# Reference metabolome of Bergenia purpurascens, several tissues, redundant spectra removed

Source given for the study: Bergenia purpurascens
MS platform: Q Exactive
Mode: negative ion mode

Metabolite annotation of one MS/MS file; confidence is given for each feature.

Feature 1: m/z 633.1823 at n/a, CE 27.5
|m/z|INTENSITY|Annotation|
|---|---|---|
|109.0296|83|C6H5O2-|
|123.0089|98||
|125.0244|203|C6H5O3-|
|137.0972|347|C9H13O-|
|151.0036|71||
|169.0142|310|C7H5O5-|
|275.0197|55|C13H7O7-|
|300.9988|149||
|313.0563|97|C13H13O9-|
|423.0931|999|C19H19O11-|
Interpretation: Ion formula probably C30H33O15-.

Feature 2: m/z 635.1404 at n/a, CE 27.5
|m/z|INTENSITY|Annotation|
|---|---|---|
|109.0296|152|C6H5O2-|
|125.0245|659|C6H5O3-|
|169.0142|999|C7H5O5-|
|177.0194|119|C9H5O4-|
|245.0816|88|C14H13O4-|
|289.0717|478|C15H13O6-|
|355.0816|71|C19H15O7-|
|441.0825|130|C22H17O10- loss of C10H10O4|
|483.1307|79|C25H23O10- loss of C7H4O4|
|635.1348|114|C32H27O14- precursor|
Interpretation: Likely formula C32H28O14 ([M-H]-, ion C32H27O14-).
Ranked candidates for C32H28O14 [M-H]-: COC(=O)CC(c1ccc(O)c(O)c1)c1c(O)cc(O)c2c1OC(c1ccc(O)c(O)c1)C(OC(=O)c1cc(O)c(O)c(O)c1)C2 (in silico), p=0.13; something else, p=0.87

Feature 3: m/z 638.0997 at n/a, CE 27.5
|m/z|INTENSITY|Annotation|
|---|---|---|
|107.0140|66||
|123.0089|104||
|124.0166|85||
|125.0245|449|C6H5O3-|
|169.0143|673|C7H5O5-|
|313.0564|246|C13H13O9-|
|423.0923|72|C19H19O11-|
|465.0677|269|C20H17O13- loss of C6H7NO5|
|575.1043|999||
|576.1076|98||
Interpretation: Best formula C26H25NO18 as [M-H]-; not identified further.
